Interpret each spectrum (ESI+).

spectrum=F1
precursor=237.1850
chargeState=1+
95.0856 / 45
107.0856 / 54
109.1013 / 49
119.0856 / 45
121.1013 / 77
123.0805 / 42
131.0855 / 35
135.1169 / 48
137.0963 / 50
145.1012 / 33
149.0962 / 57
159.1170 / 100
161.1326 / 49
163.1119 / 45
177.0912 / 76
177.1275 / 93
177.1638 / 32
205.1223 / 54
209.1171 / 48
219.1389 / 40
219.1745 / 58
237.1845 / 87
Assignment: Ion formula C15H25O2+; adduct and structure open. RT = 562 s.
Peak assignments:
- 95.0856 C7H11+
- 107.0856 C8H11+
- 109.1013 C8H13+
- 119.0856 C9H11+
- 121.1013 C9H13+
- 123.0805 C8H11O+
- 135.1169 C10H15+
- 137.0963 C9H13O+
- 149.0962 C10H13O+
- 159.1170 C12H15+
- 161.1326 C12H17+
- 163.1119 C11H15O+
- 177.1275 C12H17O+
- 177.1638 C13H21+
- 219.1745 C15H23O+
- 237.1845 C15H25O2+ precursor

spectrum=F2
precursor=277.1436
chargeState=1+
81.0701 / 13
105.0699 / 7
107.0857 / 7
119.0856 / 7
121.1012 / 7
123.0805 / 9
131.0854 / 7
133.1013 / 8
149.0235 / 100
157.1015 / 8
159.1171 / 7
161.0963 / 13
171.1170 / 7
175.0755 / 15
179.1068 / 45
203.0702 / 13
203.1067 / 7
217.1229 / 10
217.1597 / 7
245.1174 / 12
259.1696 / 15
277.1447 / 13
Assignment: Ion formula C16H21O4+; adduct and structure open. RT = 563 s.
Peak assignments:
- 81.0701 C6H9+
- 105.0699 C8H9+
- 107.0857 C8H11+
- 119.0856 C9H11+
- 121.1012 C9H13+
- 123.0805 C8H11O+
- 131.0854 C10H11+
- 133.1013 C10H13+
- 149.0235 C8H5O3+
- 157.1015 C12H13+
- 159.1171 C12H15+
- 161.0963 C11H13O+
- 171.1170 C13H15+
- 175.0755 C11H11O2+
- 179.1068 C11H15O2+
- 203.0702 C12H11O3+
- 203.1067 C13H15O2+
- 217.1229 C14H17O2+
- 245.1174 C15H17O3+
- 277.1447 C16H21O4+ precursor

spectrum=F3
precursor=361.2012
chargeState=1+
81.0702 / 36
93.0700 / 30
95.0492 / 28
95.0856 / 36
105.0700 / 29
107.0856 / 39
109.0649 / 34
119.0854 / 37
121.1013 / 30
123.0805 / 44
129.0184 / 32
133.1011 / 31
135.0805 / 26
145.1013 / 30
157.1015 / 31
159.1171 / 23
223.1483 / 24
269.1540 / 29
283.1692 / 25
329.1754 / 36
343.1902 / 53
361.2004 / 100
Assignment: Ion formula C21H29O5+; adduct and structure open. RT = 563 s.
Peak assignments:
- 81.0702 C6H9+
- 93.0700 C7H9+
- 95.0492 C6H7O+
- 95.0856 C7H11+
- 105.0700 C8H9+
- 107.0856 C8H11+
- 109.0649 C7H9O+
- 119.0854 C9H11+
- 121.1013 C9H13+
- 123.0805 C8H11O+
- 129.0184 C5H5O4+
- 133.1011 C10H13+
- 135.0805 C9H11O+
- 145.1013 C11H13+
- 157.1015 C12H13+
- 159.1171 C12H15+
- 223.1483 C17H19+
- 269.1540 C18H21O2+
- 283.1692 C19H23O2+
- 329.1754 C20H25O4+
- 343.1902 C21H27O4+
- 361.2004 C21H29O5+ precursor

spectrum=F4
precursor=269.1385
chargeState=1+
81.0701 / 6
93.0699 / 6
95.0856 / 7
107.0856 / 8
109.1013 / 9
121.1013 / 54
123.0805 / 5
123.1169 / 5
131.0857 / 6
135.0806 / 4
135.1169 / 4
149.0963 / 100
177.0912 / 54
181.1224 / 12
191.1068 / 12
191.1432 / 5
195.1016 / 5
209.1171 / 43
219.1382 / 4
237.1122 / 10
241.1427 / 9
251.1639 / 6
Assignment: Ion formula C14H21O5+; adduct and structure open. RT = 564 s.
Peak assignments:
- 81.0701 C6H9+
- 93.0699 C7H9+
- 95.0856 C7H11+
- 107.0856 C8H11+
- 109.1013 C8H13+
- 121.1013 C9H13+
- 123.0805 C8H11O+
- 123.1169 C9H15+
- 131.0857 C10H11+
- 135.0806 C9H11O+
- 135.1169 C10H15+
- 149.0963 C10H13O+
- 177.0912 C11H13O2+
- 181.1224 C11H17O2+
- 191.1068 C12H15O2+
- 191.1432 C13H19O+
- 195.1016 C11H15O3+
- 209.1171 C12H17O3+
- 237.1122 C13H17O4+
- 241.1427 C13H21O4+

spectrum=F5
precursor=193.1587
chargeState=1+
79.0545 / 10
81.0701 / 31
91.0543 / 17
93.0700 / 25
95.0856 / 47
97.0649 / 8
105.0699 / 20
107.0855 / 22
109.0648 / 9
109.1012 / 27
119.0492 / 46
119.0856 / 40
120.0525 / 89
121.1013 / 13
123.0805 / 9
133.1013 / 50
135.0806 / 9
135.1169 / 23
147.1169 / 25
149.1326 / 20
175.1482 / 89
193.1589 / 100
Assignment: Ion formula C13H21O+; adduct and structure open. May be an in-source fragment. RT = 564 s.
Peak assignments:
- 79.0545 C6H7+
- 81.0701 C6H9+
- 91.0543 C7H7+
- 93.0700 C7H9+
- 95.0856 C7H11+
- 97.0649 C6H9O+
- 105.0699 C8H9+
- 107.0855 C8H11+
- 109.0648 C7H9O+
- 109.1012 C8H13+
- 119.0856 C9H11+
- 121.1013 C9H13+
- 123.0805 C8H11O+
- 133.1013 C10H13+
- 135.0806 C9H11O+
- 135.1169 C10H15+
- 147.1169 C11H15+
- 149.1326 C11H17+
- 175.1482 C13H19+
- 193.1589 C13H21O+ precursor

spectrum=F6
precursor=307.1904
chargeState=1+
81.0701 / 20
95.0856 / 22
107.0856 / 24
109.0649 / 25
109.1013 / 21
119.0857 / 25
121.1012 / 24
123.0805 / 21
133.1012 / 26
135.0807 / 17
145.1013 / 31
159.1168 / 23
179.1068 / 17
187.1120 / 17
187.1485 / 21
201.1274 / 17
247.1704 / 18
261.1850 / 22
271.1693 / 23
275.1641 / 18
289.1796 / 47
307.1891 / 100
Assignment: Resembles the [M+H]+ spectrum of Damsin (C=C1C(=O)OC2C1CCC(C)C1CCC(=O)C12C, m/z 249.1485); the precursor differs by +C3H6O. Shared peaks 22, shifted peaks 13. So [M+H]+ of C18H26O4. The link is tentative. RT = 565 s.
Peak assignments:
- 81.0701 C6H9+
- 95.0856 C7H11+
- 107.0856 C8H11+
- 109.0649 C7H9O+
- 119.0857 C9H11+
- 121.1012 C9H13+
- 123.0805 C8H11O+
- 133.1012 C10H13+
- 135.0807 C9H11O+
- 145.1013 C11H13+
- 159.1168 C12H15+
- 179.1068 C11H15O2+
- 187.1120 C13H15O+
- 187.1485 C14H19+
- 201.1274 C14H17O+
- 247.1704 C16H23O2+
- 261.1850 C17H25O2+
- 271.1693 C18H23O2+
- 289.1796 C18H25O3+
- 307.1891 C18H27O4+ precursor

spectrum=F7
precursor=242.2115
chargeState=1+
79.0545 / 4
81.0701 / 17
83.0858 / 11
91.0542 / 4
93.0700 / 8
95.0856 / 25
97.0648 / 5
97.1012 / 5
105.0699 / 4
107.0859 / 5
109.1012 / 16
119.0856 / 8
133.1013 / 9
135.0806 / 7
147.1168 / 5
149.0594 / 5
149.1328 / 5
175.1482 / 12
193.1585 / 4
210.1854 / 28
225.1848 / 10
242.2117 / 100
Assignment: Ion formula C14H28NO2+; adduct and structure open. RT = 566 s.
Peak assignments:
- 79.0545 C6H7+
- 81.0701 C6H9+
- 83.0858 C6H11+
- 91.0542 C7H7+
- 93.0700 C7H9+
- 95.0856 C7H11+
- 97.0648 C6H9O+
- 97.1012 C7H13+
- 105.0699 C8H9+
- 107.0859 C8H11+
- 109.1012 C8H13+
- 119.0856 C9H11+
- 133.1013 C10H13+
- 147.1168 C11H15+
- 149.1328 C11H17+
- 175.1482 C13H19+
- 193.1585 C13H21O+
- 210.1854 C13H24NO+
- 225.1848 C14H25O2+
- 242.2117 C14H28NO2+ precursor

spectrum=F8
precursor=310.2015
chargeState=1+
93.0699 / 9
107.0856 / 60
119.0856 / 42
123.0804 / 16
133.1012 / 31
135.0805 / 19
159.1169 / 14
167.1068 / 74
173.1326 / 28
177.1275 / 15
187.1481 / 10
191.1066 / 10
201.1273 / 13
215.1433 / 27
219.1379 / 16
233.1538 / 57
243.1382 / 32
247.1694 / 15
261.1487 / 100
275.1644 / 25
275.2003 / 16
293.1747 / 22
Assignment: Ion formula C17H28NO4+; adduct and structure open. RT = 567 s.
Peak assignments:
- 93.0699 C7H9+
- 107.0856 C8H11+
- 119.0856 C9H11+
- 123.0804 C8H11O+
- 133.1012 C10H13+
- 135.0805 C9H11O+
- 159.1169 C12H15+
- 167.1068 C10H15O2+
- 173.1326 C13H17+
- 177.1275 C12H17O+
- 187.1481 C14H19+
- 191.1066 C12H15O2+
- 201.1273 C14H17O+
- 215.1433 C15H19O+
- 219.1379 C14H19O2+
- 233.1538 C15H21O2+
- 243.1382 C16H19O2+
- 247.1694 C16H23O2+
- 261.1487 C16H21O3+
- 275.1644 C17H23O3+
- 293.1747 C17H25O4+

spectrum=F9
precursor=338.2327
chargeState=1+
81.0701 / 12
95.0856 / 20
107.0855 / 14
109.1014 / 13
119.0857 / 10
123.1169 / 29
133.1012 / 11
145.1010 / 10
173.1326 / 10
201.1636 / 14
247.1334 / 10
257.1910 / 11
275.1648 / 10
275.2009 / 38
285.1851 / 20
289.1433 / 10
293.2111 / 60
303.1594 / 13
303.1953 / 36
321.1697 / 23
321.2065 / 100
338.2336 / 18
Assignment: C19H32NO4+; most likely C19H28O4 as [M+NH4]+. No structure assigned. RT = 567 s.
Peak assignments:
- 81.0701 C6H9+
- 95.0856 C7H11+
- 107.0855 C8H11+
- 109.1014 C8H13+
- 119.0857 C9H11+
- 123.1169 C9H15+
- 133.1012 C10H13+
- 145.1010 C11H13+
- 173.1326 C13H17+
- 201.1636 C15H21+
- 257.1910 C18H25O+
- 275.1648 C17H23O3+
- 275.2009 C18H27O2+
- 285.1851 C19H25O2+
- 293.2111 C18H29O3+
- 303.1953 C19H27O3+
- 321.2065 C19H29O4+
- 338.2336 C19H32NO4+ precursor

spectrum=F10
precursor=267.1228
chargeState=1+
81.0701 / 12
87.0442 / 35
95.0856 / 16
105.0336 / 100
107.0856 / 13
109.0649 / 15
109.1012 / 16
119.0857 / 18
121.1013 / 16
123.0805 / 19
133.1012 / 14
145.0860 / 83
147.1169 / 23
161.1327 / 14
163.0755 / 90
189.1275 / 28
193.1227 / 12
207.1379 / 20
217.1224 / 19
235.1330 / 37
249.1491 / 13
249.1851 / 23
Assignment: C14H19O5+; most likely C14H18O5 as [M+H]+. No structure assigned. Class: Benzene and substituted derivatives. RT = 570 s.
Peak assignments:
- 81.0701 C6H9+
- 87.0442 C4H7O2+
- 95.0856 C7H11+
- 105.0336 C7H5O+
- 107.0856 C8H11+
- 109.0649 C7H9O+
- 109.1012 C8H13+
- 119.0857 C9H11+
- 121.1013 C9H13+
- 123.0805 C8H11O+
- 133.1012 C10H13+
- 145.0860 C7H13O3+
- 147.1169 C11H15+
- 161.1327 C12H17+
- 163.0755 C10H11O2+
- 189.1275 C13H17O+
- 193.1227 C12H17O2+

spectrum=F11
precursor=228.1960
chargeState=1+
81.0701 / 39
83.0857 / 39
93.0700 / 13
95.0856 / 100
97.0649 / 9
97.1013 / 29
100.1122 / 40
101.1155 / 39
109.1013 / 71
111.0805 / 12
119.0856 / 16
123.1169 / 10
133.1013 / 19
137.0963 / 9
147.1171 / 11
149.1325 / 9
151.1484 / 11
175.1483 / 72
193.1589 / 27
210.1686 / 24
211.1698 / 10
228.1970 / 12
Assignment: Ion formula C13H26NO2+; adduct and structure open. Class: Fatty Acyls. RT = 570 s.
Peak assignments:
- 81.0701 C6H9+
- 83.0857 C6H11+
- 93.0700 C7H9+
- 95.0856 C7H11+
- 97.0649 C6H9O+
- 97.1013 C7H13+
- 100.1122 C6H14N+
- 109.1013 C8H13+
- 111.0805 C7H11O+
- 119.0856 C9H11+
- 123.1169 C9H15+
- 133.1013 C10H13+
- 147.1171 C11H15+
- 149.1325 C11H17+
- 151.1484 C11H19+
- 175.1483 C13H19+
- 193.1589 C13H21O+
- 228.1970 C13H26NO2+ precursor

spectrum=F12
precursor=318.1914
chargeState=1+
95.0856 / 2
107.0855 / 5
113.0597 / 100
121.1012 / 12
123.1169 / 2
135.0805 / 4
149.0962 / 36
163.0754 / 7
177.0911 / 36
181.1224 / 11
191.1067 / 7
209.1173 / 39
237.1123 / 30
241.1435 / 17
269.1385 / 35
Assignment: C15H28NO6+; most likely C15H24O6 as [M+NH4]+. No structure assigned. RT = 574 s.
Peak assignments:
- 107.0855 C8H11+
- 113.0597 C6H9O2+
- 121.1012 C9H13+
- 149.0962 C10H13O+
- 163.0754 C10H11O2+
- 181.1224 C11H17O2+
- 191.1067 C12H15O2+
- 209.1173 C12H17O3+
- 237.1123 C13H17O4+
- 241.1435 C13H21O4+
- 269.1385 C14H21O5+

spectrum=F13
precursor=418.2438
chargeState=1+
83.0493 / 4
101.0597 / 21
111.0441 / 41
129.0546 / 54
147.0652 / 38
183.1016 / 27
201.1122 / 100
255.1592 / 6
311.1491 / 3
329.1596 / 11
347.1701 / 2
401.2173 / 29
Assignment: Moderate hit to (AA-BD)2 cylic, O=C1CCCCC(=O)OCCCCOC(=O)CCCCC(=O)OCCCCO1; C20H32O8 as [M+NH4]+. The formula is firmer than the structure. RT = 575 s.
Peak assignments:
- 83.0493 C5H7O+
- 101.0597 C5H9O2+
- 111.0441 C6H7O2+
- 129.0546 C6H9O3+
- 147.0652 C6H11O4+
- 183.1016 C10H15O3+
- 201.1122 C10H17O4+
- 255.1592 C14H23O4+
- 401.2173 C20H33O8+

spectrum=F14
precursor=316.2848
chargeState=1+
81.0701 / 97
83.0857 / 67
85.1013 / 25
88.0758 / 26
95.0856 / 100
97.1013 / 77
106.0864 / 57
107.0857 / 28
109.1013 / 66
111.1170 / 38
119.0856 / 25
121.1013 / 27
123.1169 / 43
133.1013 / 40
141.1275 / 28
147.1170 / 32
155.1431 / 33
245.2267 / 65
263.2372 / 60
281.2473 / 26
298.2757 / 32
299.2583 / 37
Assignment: Ion formula C18H38NO3+; adduct and structure open. RT = 575 s.
Peak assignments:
- 81.0701 C6H9+
- 83.0857 C6H11+
- 85.1013 C6H13+
- 95.0856 C7H11+
- 97.1013 C7H13+
- 107.0857 C8H11+
- 109.1013 C8H13+
- 111.1170 C8H15+
- 119.0856 C9H11+
- 121.1013 C9H13+
- 123.1169 C9H15+
- 133.1013 C10H13+
- 141.1275 C9H17O+
- 147.1170 C11H15+
- 155.1431 C10H19O+
- 245.2267 C18H29+
- 263.2372 C18H31O+
- 281.2473 C18H33O2+
- 299.2583 C18H35O3+

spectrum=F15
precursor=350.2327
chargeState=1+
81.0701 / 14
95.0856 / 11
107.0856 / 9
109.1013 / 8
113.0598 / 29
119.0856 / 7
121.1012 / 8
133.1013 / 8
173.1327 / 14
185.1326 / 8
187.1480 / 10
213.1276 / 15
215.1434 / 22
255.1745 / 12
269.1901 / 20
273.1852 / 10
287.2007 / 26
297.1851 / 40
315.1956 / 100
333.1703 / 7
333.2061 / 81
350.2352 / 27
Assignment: C20H32NO4+; most likely C20H28O4 as [M+NH4]+. No structure assigned. RT = 576 s.
Peak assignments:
- 81.0701 C6H9+
- 95.0856 C7H11+
- 107.0856 C8H11+
- 109.1013 C8H13+
- 113.0598 C6H9O2+
- 119.0856 C9H11+
- 121.1012 C9H13+
- 133.1013 C10H13+
- 173.1327 C13H17+
- 185.1326 C14H17+
- 187.1480 C14H19+
- 215.1434 C15H19O+
- 255.1745 C18H23O+
- 269.1901 C19H25O+
- 273.1852 C18H25O2+
- 287.2007 C19H27O2+
- 297.1851 C20H25O2+
- 315.1956 C20H27O3+
- 333.2061 C20H29O4+
- 350.2352 C20H32NO4+ precursor

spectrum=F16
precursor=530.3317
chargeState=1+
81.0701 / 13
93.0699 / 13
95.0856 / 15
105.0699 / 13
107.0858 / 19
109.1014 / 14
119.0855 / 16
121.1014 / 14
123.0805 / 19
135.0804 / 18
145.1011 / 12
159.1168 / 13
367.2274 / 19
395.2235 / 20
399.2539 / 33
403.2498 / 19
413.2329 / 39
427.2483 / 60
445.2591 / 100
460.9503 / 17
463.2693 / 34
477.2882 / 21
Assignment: C27H48NO9+; most likely C27H44O9 as [M+NH4]+. No structure assigned. RT = 577 s.
Peak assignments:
- 81.0701 C6H9+
- 93.0699 C7H9+
- 95.0856 C7H11+
- 105.0699 C8H9+
- 107.0858 C8H11+
- 109.1014 C8H13+
- 119.0855 C9H11+
- 121.1014 C9H13+
- 123.0805 C8H11O+
- 135.0804 C9H11O+
- 145.1011 C11H13+
- 159.1168 C12H15+
- 367.2274 C24H31O3+
- 399.2539 C25H35O4+
- 403.2498 C24H35O5+
- 413.2329 C25H33O5+
- 427.2483 C26H35O5+
- 445.2591 C26H37O6+
- 463.2693 C26H39O7+

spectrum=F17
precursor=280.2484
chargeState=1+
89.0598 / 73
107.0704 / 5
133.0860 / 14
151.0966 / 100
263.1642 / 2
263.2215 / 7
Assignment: C14H34NO4+; most likely C14H30O4 as [M+NH4]+. No structure assigned. Class: Organooxygen compounds. RT = 577 s.
Candidates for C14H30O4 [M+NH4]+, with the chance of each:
- 2-[2-(2-octoxyethoxy)ethoxy]ethanol, CCCCCCCCOCCOCCOCCO, p=43%
- none of these, p=57%
Peak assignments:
- 107.0704 C4H11O3+
- 151.0966 C6H15O4+
- 263.2215 C14H31O4+

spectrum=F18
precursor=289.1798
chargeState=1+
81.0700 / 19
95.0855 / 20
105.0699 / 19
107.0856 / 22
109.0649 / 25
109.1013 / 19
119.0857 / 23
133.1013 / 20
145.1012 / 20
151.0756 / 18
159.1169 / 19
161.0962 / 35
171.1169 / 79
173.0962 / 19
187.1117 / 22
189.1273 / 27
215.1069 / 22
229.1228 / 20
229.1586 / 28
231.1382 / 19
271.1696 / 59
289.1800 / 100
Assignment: Ion formula C18H25O3+; adduct and structure open. RT = 577 s.
Peak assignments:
- 81.0700 C6H9+
- 95.0855 C7H11+
- 105.0699 C8H9+
- 107.0856 C8H11+
- 109.0649 C7H9O+
- 109.1013 C8H13+
- 119.0857 C9H11+
- 133.1013 C10H13+
- 145.1012 C11H13+
- 151.0756 C9H11O2+
- 159.1169 C12H15+
- 161.0962 C11H13O+
- 171.1169 C13H15+
- 173.0962 C12H13O+
- 187.1117 C13H15O+
- 189.1273 C13H17O+
- 215.1069 C14H15O2+
- 229.1228 C15H17O2+
- 229.1586 C16H21O+
- 231.1382 C15H19O2+
- 271.1696 C18H23O2+
- 289.1800 C18H25O3+ precursor

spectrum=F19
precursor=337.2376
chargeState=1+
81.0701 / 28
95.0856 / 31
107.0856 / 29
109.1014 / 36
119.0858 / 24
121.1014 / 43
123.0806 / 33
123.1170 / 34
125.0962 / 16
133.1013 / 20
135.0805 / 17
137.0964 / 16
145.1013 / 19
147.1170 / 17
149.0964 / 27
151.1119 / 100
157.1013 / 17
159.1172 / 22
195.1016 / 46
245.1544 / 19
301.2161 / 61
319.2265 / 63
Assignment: Ion formula C20H33O4+; adduct and structure open. RT = 580 s.
Peak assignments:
- 81.0701 C6H9+
- 95.0856 C7H11+
- 107.0856 C8H11+
- 109.1014 C8H13+
- 119.0858 C9H11+
- 121.1014 C9H13+
- 123.0806 C8H11O+
- 123.1170 C9H15+
- 125.0962 C8H13O+
- 133.1013 C10H13+
- 135.0805 C9H11O+
- 137.0964 C9H13O+
- 145.1013 C11H13+
- 147.1170 C11H15+
- 149.0964 C10H13O+
- 151.1119 C10H15O+
- 157.1013 C12H13+
- 159.1172 C12H15+
- 195.1016 C11H15O3+
- 301.2161 C20H29O2+
- 319.2265 C20H31O3+

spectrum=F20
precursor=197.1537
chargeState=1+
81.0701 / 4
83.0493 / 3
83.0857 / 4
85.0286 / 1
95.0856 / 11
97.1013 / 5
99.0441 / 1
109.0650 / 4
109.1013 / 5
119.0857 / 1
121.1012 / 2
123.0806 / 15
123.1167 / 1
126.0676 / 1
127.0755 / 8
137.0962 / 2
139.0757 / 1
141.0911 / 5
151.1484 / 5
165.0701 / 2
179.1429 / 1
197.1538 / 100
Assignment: C12H21O2+; most likely C12H20O2 as [M+H]+. No structure assigned. RT = 581 s.
Candidates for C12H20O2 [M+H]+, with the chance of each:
- 3,4,5-Trimethyl-5-pentyl-5H-furan-2-one, CCCCCC1(C)OC(=O)C(C)=C1C, p=9%
- 2-hexyl-2,5-dimethylfuran-3-one, CCCCCCC1(C)OC(C)=CC1=O, p=4%
- 4-hexyl-5,5-dimethylfuran-2-one, CCCCCCC1=CC(=O)OC1(C)C, p=3%
- none of these, p=84%
Peak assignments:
- 81.0701 C6H9+
- 83.0493 C5H7O+
- 83.0857 C6H11+
- 85.0286 C4H5O2+
- 95.0856 C7H11+
- 97.1013 C7H13+
- 99.0441 C5H7O2+
- 109.0650 C7H9O+
- 109.1013 C8H13+
- 119.0857 C9H11+
- 121.1012 C9H13+
- 123.0806 C8H11O+
- 123.1167 C9H15+
- 127.0755 C7H11O2+
- 137.0962 C9H13O+
- 139.0757 C8H11O2+
- 141.0911 C8H13O2+
- 151.1484 C11H19+
- 179.1429 C12H19O+
- 197.1538 C12H21O2+ precursor

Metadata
Source given for the study: environmental samples
Instrument: Q Exactive
Study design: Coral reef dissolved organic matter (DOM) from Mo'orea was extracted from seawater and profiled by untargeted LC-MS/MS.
Setting: coral reef, Mo'orea
Material: seawater DOM (PPL extract)
Method: Q Exactive LC-MS/MS, PPL extract
Title: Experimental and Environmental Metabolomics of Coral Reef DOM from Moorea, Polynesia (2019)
